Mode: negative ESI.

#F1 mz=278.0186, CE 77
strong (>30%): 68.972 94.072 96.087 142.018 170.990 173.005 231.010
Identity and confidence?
Unknown. Eluted at 655 s.

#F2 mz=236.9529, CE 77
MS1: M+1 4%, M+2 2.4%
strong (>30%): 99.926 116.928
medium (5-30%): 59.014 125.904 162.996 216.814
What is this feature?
Unassigned. Eluted at 656 s.

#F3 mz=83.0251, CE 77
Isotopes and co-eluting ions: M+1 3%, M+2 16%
strong (>30%): 41.015 83.025 [C3H3N2O- precursor]
medium (5-30%): 40.007 68.002 [C2N2O-•] 73.929
What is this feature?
Ion C3H3N2O-, likely [M-H]- of C3H4N2O; structure open. (p = 0.99). Eluted at 657 s.
Ranked candidates for C3H4N2O [M-H]-: N-cyanoacetamide, CC(=O)NC#N 0.43; none of these 0.57

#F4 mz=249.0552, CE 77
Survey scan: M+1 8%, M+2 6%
strong (>30%): 128.036 [C5H6NO3-] 171.078 [C7H11N2O3- (loss of CH2O2S)]
medium (5-30%): 53.983 127.087 [C6H11N2O-]
What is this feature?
[M-H]- of C8H14N2O5S: gamma-Glutamylcysteine, NC(CCC(=O)NC(CS)C(=O)O)C(=O)O. Likely class: Carboxylic acids and derivatives. (p = 0.90). Eluted at 658 s.
Ranked candidates for C8H14N2O5S [M-H]-: gamma-Glutamylcysteine, NC(CCC(=O)NC(CS)C(=O)O)C(=O)O 0.90; none of these 0.10

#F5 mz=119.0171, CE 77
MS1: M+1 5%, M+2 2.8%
strong (>30%): 76.970 [CHO2S- (loss of C3H6)] 119.017 [C4H7O2S- precursor]
medium (5-30%): 59.967 60.975 [CHOS- (loss of C3H6O)] 101.007 [C4H5OS- (loss of H2O)]
weak (<5%): 69.897
Identity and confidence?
Ion formula probably C4H7O2S-. (p = 0.51). Eluted at 658 s.

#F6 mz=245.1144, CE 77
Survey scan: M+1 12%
strong (>30%): 129.103 [C6H13N2O-]
medium (5-30%): 61.988 71.014 [C3H3O2-] 88.041 [C3H6NO2-] 115.004 [C4H3O4-] 130.087 [C6H12NO2-] 146.971 160.083 201.124 [C9H17N2O3- (loss of CO2)] 245.115 [C10H17N2O5- precursor]
What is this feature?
Composition C10H17N2O5-; not identified further. Likely class: Carboxylic acids and derivatives. (p = 1.00). Eluted at 659 s.

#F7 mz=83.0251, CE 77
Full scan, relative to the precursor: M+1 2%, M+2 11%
strong (>30%): 41.015 83.025 [C3H3N2O- precursor]
medium (5-30%): 40.007 41.963 68.002 [C2N2O-•]
weak (<5%): 54.915
What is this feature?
Ion C3H3N2O-, likely [M-H]- of C3H4N2O; structure open. (p = 0.97). Eluted at 661 s.
Ranked candidates for C3H4N2O [M-H]-: N-cyanoacetamide, CC(=O)NC#N 0.43; none of these 0.57

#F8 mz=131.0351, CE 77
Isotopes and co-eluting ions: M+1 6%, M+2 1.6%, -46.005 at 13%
strong (>30%): 87.045 [C4H7O2- (loss of CO2)] 131.035 [C5H7O4- precursor]
medium (5-30%): 61.989 113.025 [C5H5O3- (loss of H2O)]
Annotation?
Composition C5H7O4-; not identified further. Likely class: Fatty Acyls. (p = 1.00). Eluted at 663 s.

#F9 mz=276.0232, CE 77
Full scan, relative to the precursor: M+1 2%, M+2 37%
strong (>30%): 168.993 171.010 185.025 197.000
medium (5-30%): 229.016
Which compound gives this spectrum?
No confident match or formula. Eluted at 666 s.

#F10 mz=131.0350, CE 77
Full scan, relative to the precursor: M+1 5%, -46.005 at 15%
strong (>30%): 87.045 [C4H7O2- (loss of CO2)]
medium (5-30%): 61.989 85.066 113.025 [C5H5O3- (loss of H2O)] 131.036 [C5H7O4- precursor]
Annotation?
Composition C5H7O4-; not identified further. (p = 1.00). Eluted at 667 s.

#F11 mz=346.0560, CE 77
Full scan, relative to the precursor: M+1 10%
strong (>30%): 78.959 [O3P-]
medium (5-30%): 96.970 [H2O4P-] 134.047 [C5H4N5-] 346.058 [C10H13N5O7P- precursor]
What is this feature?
Composition C10H13N5O7P-; not identified further. (p = 1.00). Eluted at 669 s.

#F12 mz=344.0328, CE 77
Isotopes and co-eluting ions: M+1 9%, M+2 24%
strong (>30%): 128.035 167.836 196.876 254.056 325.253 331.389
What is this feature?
No confident match or formula. Eluted at 672 s.

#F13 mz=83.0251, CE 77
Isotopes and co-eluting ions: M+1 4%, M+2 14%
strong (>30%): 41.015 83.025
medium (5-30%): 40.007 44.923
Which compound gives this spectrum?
Composition C3H3N2O-; not identified further. (p = 1.00). Eluted at 673 s.
Ranked candidates for C3H4N2O [M-H]-: 1,3-Dihydroimidazol-2-one, O=c1[nH]cc[nH]1 0.28; Cyanoacetamide, N#CCC(N)=O 0.06; 4H-1,3-oxazol-5-imine, N=C1CN=CO1 0.05; none of these 0.61

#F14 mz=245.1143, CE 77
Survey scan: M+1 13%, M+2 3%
strong (>30%): 115.088 [C5H11N2O-] 116.072 [C5H10NO2-] 128.036 157.134 [C8H17N2O- (loss of C2O4)] 160.083 201.125 [C9H17N2O3- (loss of CO2)] 245.115 [C10H17N2O5- precursor]
medium (5-30%): 61.988 173.000
What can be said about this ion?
Composition C10H17N2O5-; not identified further. Likely class: Carboxylic acids and derivatives. (p = 1.00). Eluted at 673 s.

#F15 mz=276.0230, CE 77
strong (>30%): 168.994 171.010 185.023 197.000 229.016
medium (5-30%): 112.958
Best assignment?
Not annotated. Eluted at 674 s.

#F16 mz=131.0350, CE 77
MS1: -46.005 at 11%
strong (>30%): 87.045 [C4H7O2- (loss of CO2)] 131.036 [C5H7O4- precursor]
medium (5-30%): 55.062 59.924 66.960 113.024 [C5H5O3- (loss of H2O)]
Which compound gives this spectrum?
Composition C5H7O4-; not identified further. (p = 1.00). Eluted at 674 s.

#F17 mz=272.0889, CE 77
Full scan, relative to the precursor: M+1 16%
strong (>30%): 99.057 [C4H7N2O-] 128.036 [C5H6NO3-] 143.047 [C5H7N2O3-]
medium (5-30%): 58.030 [C2H4NO-] 74.025 [C2H4NO2-] 86.025 [C3H4NO2-] 210.088 [C9H12N3O3- (loss of CH2O3)]
What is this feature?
Composition C10H14N3O6-; not identified further. Likely class: Carboxylic acids and derivatives. (p = 0.99). Eluted at 674 s.

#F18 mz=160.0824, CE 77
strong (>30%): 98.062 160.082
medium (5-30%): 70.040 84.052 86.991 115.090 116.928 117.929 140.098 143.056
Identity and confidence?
No confident match or formula. Eluted at 675 s.

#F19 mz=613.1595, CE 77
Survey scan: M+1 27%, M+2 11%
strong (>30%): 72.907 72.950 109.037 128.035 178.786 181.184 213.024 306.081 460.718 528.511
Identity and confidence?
Unknown. Eluted at 675 s.

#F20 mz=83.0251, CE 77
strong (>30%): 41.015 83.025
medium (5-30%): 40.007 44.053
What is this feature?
Composition C3H3N2O-; not identified further. (p = 1.00). Eluted at 676 s.

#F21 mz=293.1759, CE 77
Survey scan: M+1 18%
strong (>30%): 220.147 [C14H20O2-•] 221.155 [C14H21O2- (loss of C3H4O2)] 236.106 [C13H16O4-•]
medium (5-30%): 144.076 172.846
Best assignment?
Ion C17H25O4-, likely [M-H]- of C17H26O4; structure open. (p = 0.96). Eluted at 676 s.
Ranked candidates for C17H26O4 [M-H]-: CC(C)(C)C1=CC(O)(CCC(=O)O)C=C(C(C)(C)C)C1=O 0.36; CCOC(=O)C1=CC(O)(C(C)(C)C)C(=O)C(C(C)(C)C)=C1 0.04; (3,5-ditert-butyl-4-hydroxyphenyl) 3-hydroxypropanoate, CC(C)(C)c1cc(OC(=O)CCO)cc(C(C)(C)C)c1O 0.04; none of these 0.56

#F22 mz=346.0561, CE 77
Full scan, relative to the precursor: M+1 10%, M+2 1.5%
strong (>30%): 78.959 [O3P-]
medium (5-30%): 96.970 [H2O4P-] 134.047 [C5H4N5-] 346.057 [C10H13N5O7P- precursor]
What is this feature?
[M-H]- of adenosine 5'-monophosphate (C10H14N5O7P); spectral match. Nc1ncnc2c1ncn2C1OC(COP(=O)(O)O)C(O)C1O The isomer 3'-AMP (Nc1ncnc2c1ncn2C1OC(CO)C(OP(=O)(O)O)C1O) fits about as well. Eluted at 678 s.

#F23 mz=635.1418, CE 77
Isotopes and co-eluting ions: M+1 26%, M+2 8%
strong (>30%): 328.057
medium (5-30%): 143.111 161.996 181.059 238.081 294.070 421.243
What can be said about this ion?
No confident match or formula. Eluted at 678 s.

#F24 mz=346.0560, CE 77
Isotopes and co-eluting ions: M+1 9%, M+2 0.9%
strong (>30%): 78.959 [O3P-]
medium (5-30%): 96.970 [H2O4P-] 134.047 [C5H4N5-] 346.057 [C10H13N5O7P- precursor]
Identity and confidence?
[M-H]-, C10H14N5O7P, Nc1ncnc2c1ncn2C1OC(COP(=O)(O)O)C(O)C1O, adenosine 5'-monophosphate [level 2] Alternative with the same formula: 3'-AMP (Nc1ncnc2c1ncn2C1OC(CO)C(OP(=O)(O)O)C1O). Eluted at 681 s.

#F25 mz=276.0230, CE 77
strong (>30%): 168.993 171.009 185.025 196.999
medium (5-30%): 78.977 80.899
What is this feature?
Not annotated. Eluted at 681 s.

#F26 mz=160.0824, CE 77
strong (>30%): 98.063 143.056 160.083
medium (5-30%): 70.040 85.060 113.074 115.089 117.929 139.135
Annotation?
No confident match or formula. Eluted at 682 s.

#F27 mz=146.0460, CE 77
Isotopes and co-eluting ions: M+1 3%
strong (>30%): 102.056 [C4H8NO2- (loss of CO2)] 128.036 [C5H6NO3- (loss of H2O)] 146.046 [C5H8NO4- precursor]
Best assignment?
Composition C5H8NO4-; not identified further. Likely class: Carboxylic acids and derivatives. (p = 1.00). Eluted at 683 s.

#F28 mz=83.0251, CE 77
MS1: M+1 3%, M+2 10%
strong (>30%): 41.015 83.025 [C3H3N2O- precursor]
medium (5-30%): 40.007 68.002 [C2N2O-•]
weak (<5%): 48.042 49.030
What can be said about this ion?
Ion C3H3N2O-, likely [M-H]- of C3H4N2O; structure open. (p = 0.97). Eluted at 684 s.
Ranked candidates for C3H4N2O [M-H]-: N-cyanoacetamide, CC(=O)NC#N 0.43; none of these 0.57

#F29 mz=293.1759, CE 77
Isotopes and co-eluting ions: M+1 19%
strong (>30%): 220.147 [C14H20O2-•] 221.155 [C14H21O2- (loss of C3H4O2)] 236.105 [C13H16O4-•]
medium (5-30%): 72.018 88.932 192.116 [C12H16O2-•] 217.241
Best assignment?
Precursor ion composition C17H25O4-; no structure assigned. Eluted at 684 s.

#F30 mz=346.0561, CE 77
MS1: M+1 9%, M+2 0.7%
strong (>30%): 78.959 [O3P-]
medium (5-30%): 96.970 [H2O4P-] 134.047 [C5H4N5-] 346.056 [C10H13N5O7P- precursor]
What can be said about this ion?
[M-H]- of adenosine 5'-monophosphate (C10H14N5O7P); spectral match. Nc1ncnc2c1ncn2C1OC(COP(=O)(O)O)C(O)C1O The isomer 3'-AMP (Nc1ncnc2c1ncn2C1OC(CO)C(OP(=O)(O)O)C1O) fits about as well. Class: Purine nucleotides. Eluted at 684 s.

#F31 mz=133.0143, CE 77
strong (>30%): 71.014 [C3H3O2- (loss of CH2O3)] 115.004 [C4H3O4- (loss of H2O)] 133.015 [C4H5O5- precursor]
medium (5-30%): 43.019 [C2H3O- (loss of C2H2O4)] 72.993 [C2HO3- (loss of C2H4O2)] 89.024 [C3H5O3- (loss of CO2)] 97.931
What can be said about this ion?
C4H6O5, seen as [M-H]-. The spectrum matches Malic acid, O=C(O)CC(O)C(=O)O (MSI level 2). Class: Hydroxy acids and derivatives. Eluted at 684 s.

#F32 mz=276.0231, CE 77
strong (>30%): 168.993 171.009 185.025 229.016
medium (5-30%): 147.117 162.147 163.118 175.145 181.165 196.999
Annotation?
Unassigned. Eluted at 685 s.

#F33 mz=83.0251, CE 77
strong (>30%): 41.015 83.025 [C3H3N2O- precursor]
medium (5-30%): 40.007 68.002 [C2N2O-•]
Which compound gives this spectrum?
Ion C3H3N2O-, likely [M-H]- of C3H4N2O; structure open. (p = 0.99). Eluted at 687 s.
Ranked candidates for C3H4N2O [M-H]-: N-cyanoacetamide, CC(=O)NC#N 0.43; none of these 0.57

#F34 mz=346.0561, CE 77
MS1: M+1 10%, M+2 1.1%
strong (>30%): 78.959 [O3P-]
medium (5-30%): 96.970 [H2O4P-] 134.048 [C5H4N5-] 346.058 [C10H13N5O7P- precursor]
Annotation?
[M-H]-, C10H14N5O7P, Nc1ncnc2c1ncn2C1OC(COP(=O)(O)O)C(O)C1O, adenosine 5'-monophosphate [level 2] The spectrum does not separate it from 3'-AMP (Nc1ncnc2c1ncn2C1OC(CO)C(OP(=O)(O)O)C1O). Belongs to Nucleosides, nucleotides, and analogues / Purine nucleotides. Eluted at 688 s.

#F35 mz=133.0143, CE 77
strong (>30%): 71.014 [C3H3O2- (loss of CH2O3)] 115.004 [C4H3O4- (loss of H2O)] 133.015 [C4H5O5- precursor]
medium (5-30%): 43.019 [C2H3O- (loss of C2H2O4)] 72.994 [C2HO3- (loss of C2H4O2)] 89.025 [C3H5O3- (loss of CO2)] 116.057
Identity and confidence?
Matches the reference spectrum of Malic acid. Formula C4H6O5, ion [M-H]-, structure O=C(O)CC(O)C(=O)O. Compound class: Organic acids and derivatives > Hydroxy acids and derivatives. Eluted at 688 s.

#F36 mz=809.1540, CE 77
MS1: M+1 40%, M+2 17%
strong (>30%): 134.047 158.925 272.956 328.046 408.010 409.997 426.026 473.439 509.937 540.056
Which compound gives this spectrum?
No annotation. Eluted at 690 s.

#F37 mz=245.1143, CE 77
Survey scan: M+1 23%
strong (>30%): 56.938 61.889 116.071 [C5H10NO2-] 128.035 [C5H6NO3-] 157.134 [C8H17N2O- (loss of C2O4)] 201.125 [C9H17N2O3- (loss of CO2)]
What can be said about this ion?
Composition C10H17N2O5-; not identified further. Likely class: Carboxylic acids and derivatives. (p = 1.00). Eluted at 690 s.

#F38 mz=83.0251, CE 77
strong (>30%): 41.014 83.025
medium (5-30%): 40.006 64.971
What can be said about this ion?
Composition C3H3N2O-; not identified further. (p = 1.00). Eluted at 691 s.
Ranked candidates for C3H4N2O [M-H]-: 1,3-Dihydroimidazol-2-one, O=c1[nH]cc[nH]1 0.28; Cyanoacetamide, N#CCC(N)=O 0.06; 4H-1,3-oxazol-5-imine, N=C1CN=CO1 0.05; none of these 0.61

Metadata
MS platform: Thermo Orbitrap Exploris 240
Run type: pooled QC
Sample: material: Bacterial cells
Study: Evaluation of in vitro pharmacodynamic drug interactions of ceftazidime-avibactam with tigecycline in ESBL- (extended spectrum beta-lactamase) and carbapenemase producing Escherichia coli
